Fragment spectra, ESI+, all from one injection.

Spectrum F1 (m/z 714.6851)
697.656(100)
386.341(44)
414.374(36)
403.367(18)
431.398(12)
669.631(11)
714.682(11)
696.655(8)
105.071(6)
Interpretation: Tentative composition C46H88N3O2+. Retention time: 13.1 min.
Peak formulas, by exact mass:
- m/z 105.071 C8H9+
- m/z 386.341 C26H44NO+
- m/z 403.367 C26H47N2O+
- m/z 414.374 C28H48NO+
- m/z 431.398 C28H51N2O+
- m/z 669.631 C44H81N2O2+
- m/z 697.656 C46H85N2O2+
- m/z 714.682 precursor

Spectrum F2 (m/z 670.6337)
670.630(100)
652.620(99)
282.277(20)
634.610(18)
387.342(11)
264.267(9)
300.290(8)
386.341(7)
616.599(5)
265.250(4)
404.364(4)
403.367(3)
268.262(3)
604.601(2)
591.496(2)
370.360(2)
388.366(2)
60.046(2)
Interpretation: C41H84NO5+; most likely C41H83NO5 as [M+H]+. No structure assigned. Class: Sphingolipids. Retention time: 13.0 min.
Peak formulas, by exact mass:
- m/z 264.267 C18H34N+
- m/z 265.250 C18H33O+
- m/z 282.277 C18H36NO+
- m/z 300.290 C18H38NO2+
- m/z 387.342 C23H47O4+
- m/z 616.599 C41H78NO2+
- m/z 634.610 C41H80NO3+
- m/z 652.620 C41H82NO4+
- m/z 670.630 precursor

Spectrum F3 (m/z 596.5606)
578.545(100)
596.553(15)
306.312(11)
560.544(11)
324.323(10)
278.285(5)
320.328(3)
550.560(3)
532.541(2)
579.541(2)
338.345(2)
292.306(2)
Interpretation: Lipid Cer 37:1;O3 (C37H73NO4, [M+H]+); chains and positions are not fixed. Retention time: 11.6 min.
Peak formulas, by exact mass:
- m/z 278.285 C19H36N+
- m/z 324.323 C21H42NO+
- m/z 560.544 C37H70NO2+
- m/z 578.545 C37H72NO3+

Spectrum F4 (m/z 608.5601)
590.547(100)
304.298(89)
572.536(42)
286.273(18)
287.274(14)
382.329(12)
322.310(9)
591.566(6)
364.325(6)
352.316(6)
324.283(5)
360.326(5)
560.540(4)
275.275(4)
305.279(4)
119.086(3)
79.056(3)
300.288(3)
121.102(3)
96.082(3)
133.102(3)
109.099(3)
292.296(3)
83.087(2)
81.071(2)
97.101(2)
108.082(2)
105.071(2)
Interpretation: Composition C38H74NO4+; not identified further. Retention time: 11.7 min.
Peak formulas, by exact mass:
- m/z 275.275 C20H35+
- m/z 286.273 C17H36NO2+
- m/z 287.274 C21H35+
- m/z 304.298 C21H38N+
- m/z 322.310 C21H40NO+
- m/z 382.329 C23H44NO3+
- m/z 560.540 C37H70NO2+
- m/z 572.536 C38H70NO2+
- m/z 590.547 C38H72NO3+

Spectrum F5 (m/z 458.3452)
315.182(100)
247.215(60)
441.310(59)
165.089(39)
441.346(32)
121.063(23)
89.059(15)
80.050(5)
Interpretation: Composition C25H48NO6+; not identified further. Retention time: 12.2 min.
Peak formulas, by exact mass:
- m/z 121.063 C8H9O+
- m/z 165.089 C10H13O2+
- m/z 315.182 C16H27O6+

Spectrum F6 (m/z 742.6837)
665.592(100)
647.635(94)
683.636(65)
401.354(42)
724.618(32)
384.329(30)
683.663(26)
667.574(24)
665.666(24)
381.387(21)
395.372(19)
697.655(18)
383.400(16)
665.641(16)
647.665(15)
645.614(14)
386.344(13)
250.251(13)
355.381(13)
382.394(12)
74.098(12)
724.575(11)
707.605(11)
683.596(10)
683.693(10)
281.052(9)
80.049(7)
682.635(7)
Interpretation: No confident match or formula. Retention time: 11.7 min.

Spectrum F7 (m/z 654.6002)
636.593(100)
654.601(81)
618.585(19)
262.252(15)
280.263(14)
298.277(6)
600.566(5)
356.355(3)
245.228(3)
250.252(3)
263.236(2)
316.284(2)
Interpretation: Composition C40H80NO5+; not identified further. Class: Sphingolipids. Retention time: 12.2 min.
Peak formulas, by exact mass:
- m/z 262.252 C18H32N+
- m/z 280.263 C18H34NO+
- m/z 298.277 C18H36NO2+
- m/z 600.566 C40H74NO2+
- m/z 618.585 C40H76NO3+
- m/z 636.593 C40H78NO4+
- m/z 654.601 precursor

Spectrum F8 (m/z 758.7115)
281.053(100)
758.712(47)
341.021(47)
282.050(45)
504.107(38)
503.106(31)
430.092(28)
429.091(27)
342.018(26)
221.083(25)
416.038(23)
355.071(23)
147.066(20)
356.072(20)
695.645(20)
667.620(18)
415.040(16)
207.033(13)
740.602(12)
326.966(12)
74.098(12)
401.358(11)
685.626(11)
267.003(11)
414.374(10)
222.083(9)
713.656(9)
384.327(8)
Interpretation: Not annotated. Retention time: 11.6 min.

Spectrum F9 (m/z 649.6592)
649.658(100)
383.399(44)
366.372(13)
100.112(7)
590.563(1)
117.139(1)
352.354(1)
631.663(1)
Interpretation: C42H85N2O2+; most likely C42H84N2O2 as [M+H]+. No structure assigned. Class: Fatty Acyls. Retention time: 12.4 min.
Peak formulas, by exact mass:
- m/z 100.112 C6H14N+
- m/z 366.372 C24H48NO+
- m/z 383.399 C24H51N2O+
- m/z 649.658 precursor
Structure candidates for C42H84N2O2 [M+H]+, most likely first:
- N-[6-(octadecanoylamino)hexyl]octadecanamide, CCCCCCCCCCCCCCCCCC(=O)NCCCCCCNC(=O)CCCCCCCCCCCCCCCCC, p=0.57
- not listed, p=0.43

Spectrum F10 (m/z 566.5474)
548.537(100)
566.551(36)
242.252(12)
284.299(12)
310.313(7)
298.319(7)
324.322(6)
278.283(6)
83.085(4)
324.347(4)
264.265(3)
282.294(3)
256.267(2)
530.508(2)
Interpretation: C36H72NO3+; most likely C36H71NO3 as [M+H]+. No structure assigned. Class: Sphingolipids. Retention time: 11.5 min.
Peak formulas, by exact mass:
- m/z 83.085 C6H11+
- m/z 278.283 C19H36N+
- m/z 310.313 C20H40NO+
- m/z 548.537 C36H70NO2+
- m/z 566.551 precursor

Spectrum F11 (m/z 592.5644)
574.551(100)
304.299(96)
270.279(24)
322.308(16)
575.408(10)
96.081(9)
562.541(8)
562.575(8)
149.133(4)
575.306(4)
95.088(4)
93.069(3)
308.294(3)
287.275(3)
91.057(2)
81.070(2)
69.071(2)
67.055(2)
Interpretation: Composition C38H74NO3+; not identified further. Class: Sphingolipids. Retention time: 11.9 min.
Peak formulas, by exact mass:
- m/z 96.081 C6H10N+
- m/z 149.133 C11H17+
- m/z 270.279 C17H36NO+
- m/z 304.299 C21H38N+
- m/z 322.308 C21H40NO+
- m/z 574.551 C38H72NO2+

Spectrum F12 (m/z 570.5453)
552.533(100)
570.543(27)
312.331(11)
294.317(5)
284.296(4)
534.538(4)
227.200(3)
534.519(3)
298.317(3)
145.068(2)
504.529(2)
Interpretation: C35H72NO4+; most likely C35H71NO4 as [M+H]+. No structure assigned. Class: Sphingolipids. Retention time: 11.5 min.
Peak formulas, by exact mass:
- m/z 284.296 C18H38NO+
- m/z 294.317 C20H40N+
- m/z 552.533 C35H70NO3+
- m/z 570.543 precursor

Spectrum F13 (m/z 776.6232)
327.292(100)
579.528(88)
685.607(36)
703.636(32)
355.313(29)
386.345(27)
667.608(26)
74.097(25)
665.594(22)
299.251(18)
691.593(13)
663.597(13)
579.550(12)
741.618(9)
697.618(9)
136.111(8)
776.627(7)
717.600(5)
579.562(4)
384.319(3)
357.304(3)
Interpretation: Precursor ion composition C43H86NO10+; no structure assigned. Retention time: 11.8 min.
Peak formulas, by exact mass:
- m/z 74.097 C4H12N+
- m/z 136.111 C9H14N+
- m/z 386.345 C26H44NO+
- m/z 579.528 C37H71O4+
- m/z 579.550 C41H71O+
- m/z 663.597 C42H79O5+
- m/z 776.627 precursor

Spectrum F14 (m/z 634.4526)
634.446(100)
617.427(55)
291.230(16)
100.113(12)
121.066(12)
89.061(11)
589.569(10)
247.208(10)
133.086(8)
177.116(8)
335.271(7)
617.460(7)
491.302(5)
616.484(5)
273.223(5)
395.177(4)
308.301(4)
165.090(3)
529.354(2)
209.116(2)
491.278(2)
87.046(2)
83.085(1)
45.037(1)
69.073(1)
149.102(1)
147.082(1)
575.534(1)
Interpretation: Composition C33H64NO10+; not identified further. Retention time: 13.0 min.
Peak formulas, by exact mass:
- m/z 89.061 C4H9O2+
- m/z 121.066 C8H9O+
- m/z 133.086 C6H13O3+
- m/z 165.090 C10H13O2+
- m/z 209.116 C12H17O3+
- m/z 273.223 C19H29O+
- m/z 291.230 C19H31O2+
- m/z 335.271 C25H35+
- m/z 617.427 C33H61O10+
- m/z 634.446 precursor

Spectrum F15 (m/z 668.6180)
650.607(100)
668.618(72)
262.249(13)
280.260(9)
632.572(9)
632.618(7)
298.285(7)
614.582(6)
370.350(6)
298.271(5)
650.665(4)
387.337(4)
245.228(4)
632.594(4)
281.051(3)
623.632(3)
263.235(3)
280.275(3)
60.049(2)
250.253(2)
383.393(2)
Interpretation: C41H82NO5+; most likely C41H81NO5 as [M+H]+. No structure assigned. Retention time: 12.6 min.
Peak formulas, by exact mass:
- m/z 298.271 C18H36NO2+
- m/z 614.582 C41H76NO2+
- m/z 650.607 C41H80NO4+
- m/z 668.618 precursor

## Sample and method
Source given for the study: unidentified soil organisms
Mass spectrometer: TripleTOF 5600
Sample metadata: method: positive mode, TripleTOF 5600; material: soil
Dataset: Nitrogen deposition soil samples
